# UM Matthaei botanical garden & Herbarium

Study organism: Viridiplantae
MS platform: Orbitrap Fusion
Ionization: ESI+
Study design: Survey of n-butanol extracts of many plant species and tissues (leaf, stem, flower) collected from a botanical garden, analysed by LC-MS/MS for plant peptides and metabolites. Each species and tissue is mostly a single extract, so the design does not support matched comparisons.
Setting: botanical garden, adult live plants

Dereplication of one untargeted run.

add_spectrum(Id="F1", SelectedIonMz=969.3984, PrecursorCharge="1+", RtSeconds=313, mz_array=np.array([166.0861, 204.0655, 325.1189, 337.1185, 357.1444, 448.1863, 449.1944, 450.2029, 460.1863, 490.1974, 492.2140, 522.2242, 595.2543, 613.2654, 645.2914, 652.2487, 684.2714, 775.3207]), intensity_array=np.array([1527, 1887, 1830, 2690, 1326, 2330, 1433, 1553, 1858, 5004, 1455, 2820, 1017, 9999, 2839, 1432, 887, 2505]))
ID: Likely formula C47H60N4O18 ([M+H]+, ion C47H61N4O18+). Class: Tetrapyrroles and derivatives. (p = 0.94).
Assigned peaks: 166.0861 = C9H12NO2+; 204.0655 = C11H10NO3+; 325.1189 = C18H17N2O4+; 337.1185 = C19H17N2O4+; 357.1444 = C19H21N2O5+; 448.1863 = C25H26N3O5+; 449.1944 = C25H27N3O5+•; 450.2029 = C25H28N3O5+; 460.1863 = C26H26N3O5+; 490.1974 = C27H28N3O6+; 492.2140 = C27H30N3O6+; 652.2487 = C30H40N2O14+•; 684.2714 = C28H46NO18+

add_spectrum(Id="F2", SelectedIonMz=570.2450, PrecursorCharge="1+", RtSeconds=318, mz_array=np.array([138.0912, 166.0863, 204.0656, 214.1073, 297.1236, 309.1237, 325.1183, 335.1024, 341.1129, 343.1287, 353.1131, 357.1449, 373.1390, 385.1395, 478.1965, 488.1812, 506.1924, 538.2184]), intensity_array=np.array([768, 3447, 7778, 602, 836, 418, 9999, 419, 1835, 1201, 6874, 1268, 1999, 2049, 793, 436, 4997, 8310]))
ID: The ion is C29H36N3O9+. This ion alone may not settle the call. (p = 0.95).
Assigned peaks: 138.0912 = C8H12NO+; 166.0863 = C9H12NO2+; 204.0656 = C11H10NO3+; 214.1073 = C10H16NO4+; 297.1236 = C17H17N2O3+; 309.1237 = C18H17N2O3+; 325.1183 = C18H17N2O4+; 335.1024 = C19H15N2O4+; 341.1129 = C18H17N2O5+; 343.1287 = C18H19N2O5+; 353.1131 = C19H17N2O5+; 357.1449 = C19H21N2O5+; 373.1390 = C19H21N2O6+; 385.1395 = C20H21N2O6+; 478.1965 = C26H28N3O6+ (C3H8O3 lost); 488.1812 = C27H26N3O6+ (C2H10O3 lost); 506.1924 = C27H28N3O7+ (C2H8O2 lost); 538.2184 = C28H32N3O8+ (CH4O lost)

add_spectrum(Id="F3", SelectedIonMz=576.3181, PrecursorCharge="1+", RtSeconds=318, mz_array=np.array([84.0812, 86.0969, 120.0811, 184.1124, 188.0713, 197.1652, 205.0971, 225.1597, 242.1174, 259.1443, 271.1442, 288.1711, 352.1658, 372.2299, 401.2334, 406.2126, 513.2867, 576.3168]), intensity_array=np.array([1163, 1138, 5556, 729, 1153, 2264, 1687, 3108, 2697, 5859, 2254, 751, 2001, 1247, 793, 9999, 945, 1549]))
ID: Likely formula C32H41N5O5 ([M+H]+, ion C32H42N5O5+). Class: Carboxylic acids and derivatives. (p = 0.95).
Assigned peaks: 84.0812 = C5H10N+; 86.0969 = C5H12N+; 120.0811 = C8H10N+; 184.1124 = C13H14N+; 188.0713 = C11H10NO2+; 197.1652 = C11H21N2O+; 205.0971 = C11H13N2O2+; 225.1597 = C12H21N2O2+; 242.1174 = C15H16NO2+; 259.1443 = C15H19N2O2+; 271.1442 = C16H19N2O2+; 288.1711 = C16H22N3O2+; 352.1658 = C20H22N3O3+; 372.2299 = C23H32O4+•; 406.2126 = C24H28N3O3+; 513.2867 = C31H37N4O3+ (CH5NO2 lost); 576.3168 = C32H42N5O5+ (precursor)

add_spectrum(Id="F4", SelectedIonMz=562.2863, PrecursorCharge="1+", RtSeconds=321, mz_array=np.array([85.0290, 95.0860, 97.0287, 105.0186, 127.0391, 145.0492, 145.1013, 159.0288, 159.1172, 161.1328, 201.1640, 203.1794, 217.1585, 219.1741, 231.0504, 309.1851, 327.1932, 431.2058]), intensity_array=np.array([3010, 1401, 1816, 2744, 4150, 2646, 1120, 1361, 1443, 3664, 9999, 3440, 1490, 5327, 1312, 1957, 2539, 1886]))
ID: Likely formula C26H40O12 ([M+NH4]+, ion C26H44NO12+). (p = 0.98).
Assigned peaks: 85.0290 = C4H5O2+; 95.0860 = C7H11+; 97.0287 = C5H5O2+; 105.0186 = C3H5O4+; 127.0391 = C6H7O3+; 145.0492 = C6H9O4+; 145.1013 = C11H13+; 159.0288 = C6H7O5+; 159.1172 = C12H15+; 161.1328 = C12H17+; 201.1640 = C15H21+; 203.1794 = C15H23+; 217.1585 = C15H21O+; 219.1741 = C15H23O+; 231.0504 = C9H11O7+; 309.1851 = C21H25O2+; 431.2058 = C24H31O7+

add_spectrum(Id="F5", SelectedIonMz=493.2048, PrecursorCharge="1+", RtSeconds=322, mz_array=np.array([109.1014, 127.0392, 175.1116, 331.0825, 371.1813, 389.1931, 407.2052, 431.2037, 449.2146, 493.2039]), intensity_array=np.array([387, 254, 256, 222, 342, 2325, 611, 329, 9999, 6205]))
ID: Likely formula C23H34O10 ([M+Na]+, ion C23H34NaO10+). (p = 0.99).
Assigned peaks: 389.1931 = C20H30NaO6+; 407.2052 = C20H32NaO7+ (C3H2O3 lost); 449.2146 = C22H34NaO8+ (CO2 lost); 493.2039 = C23H34NaO10+ (precursor)

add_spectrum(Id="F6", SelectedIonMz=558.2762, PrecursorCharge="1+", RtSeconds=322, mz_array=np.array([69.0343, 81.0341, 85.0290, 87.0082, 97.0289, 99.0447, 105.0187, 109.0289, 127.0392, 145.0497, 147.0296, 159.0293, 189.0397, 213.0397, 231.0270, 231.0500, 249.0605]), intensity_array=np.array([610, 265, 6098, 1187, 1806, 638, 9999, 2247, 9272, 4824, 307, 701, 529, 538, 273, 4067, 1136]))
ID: Likely formula C23H40O14 ([M+NH4]+, ion C23H44NO14+). (p = 0.98).
Assigned peaks: 69.0343 = C4H5O+; 85.0290 = C4H5O2+; 87.0082 = C3H3O3+; 97.0289 = C5H5O2+; 99.0447 = C5H7O2+; 105.0187 = C3H5O4+; 109.0289 = C6H5O2+; 127.0392 = C6H7O3+; 145.0497 = C6H9O4+; 159.0293 = C6H7O5+; 189.0397 = C7H9O6+; 213.0397 = C9H9O6+; 231.0500 = C9H11O7+; 249.0605 = C9H13O8+

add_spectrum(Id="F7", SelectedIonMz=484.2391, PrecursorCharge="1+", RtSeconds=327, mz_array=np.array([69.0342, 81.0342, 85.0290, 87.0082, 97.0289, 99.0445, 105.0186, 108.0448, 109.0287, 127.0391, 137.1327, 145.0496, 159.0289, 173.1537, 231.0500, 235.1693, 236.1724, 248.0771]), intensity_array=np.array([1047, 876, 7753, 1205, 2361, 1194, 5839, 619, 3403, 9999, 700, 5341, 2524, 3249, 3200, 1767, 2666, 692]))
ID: Likely formula C20H34O12 ([M+NH4]+, ion C20H38NO12+). (p = 0.96).
Assigned peaks: 69.0342 = C4H5O+; 81.0342 = C5H5O+; 85.0290 = C4H5O2+; 87.0082 = C3H3O3+; 97.0289 = C5H5O2+; 99.0445 = C5H7O2+; 105.0186 = C3H5O4+; 109.0287 = C6H5O2+; 127.0391 = C6H7O3+; 137.1327 = C10H17+; 145.0496 = C6H9O4+; 159.0289 = C6H7O5+; 173.1537 = C10H21O2+; 231.0500 = C9H11O7+; 235.1693 = C15H23O2+; 248.0771 = C9H14NO7+

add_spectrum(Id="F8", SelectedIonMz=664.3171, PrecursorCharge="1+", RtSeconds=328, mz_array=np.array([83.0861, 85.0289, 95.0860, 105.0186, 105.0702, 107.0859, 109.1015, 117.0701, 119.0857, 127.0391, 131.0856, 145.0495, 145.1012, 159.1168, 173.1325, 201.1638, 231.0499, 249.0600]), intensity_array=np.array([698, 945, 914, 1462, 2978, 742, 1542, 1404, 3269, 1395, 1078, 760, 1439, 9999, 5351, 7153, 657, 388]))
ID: Likely formula C30H46O15 ([M+NH4]+, ion C30H50NO15+). (p = 0.97).
Assigned peaks: 83.0861 = C6H11+; 85.0289 = C4H5O2+; 95.0860 = C7H11+; 105.0186 = C3H5O4+; 105.0702 = C8H9+; 107.0859 = C8H11+; 109.1015 = C8H13+; 117.0701 = C9H9+; 119.0857 = C9H11+; 127.0391 = C6H7O3+; 131.0856 = C10H11+; 145.0495 = C6H9O4+; 145.1012 = C11H13+; 159.1168 = C12H15+; 173.1325 = C13H17+; 201.1638 = C15H21+; 231.0499 = C9H11O7+
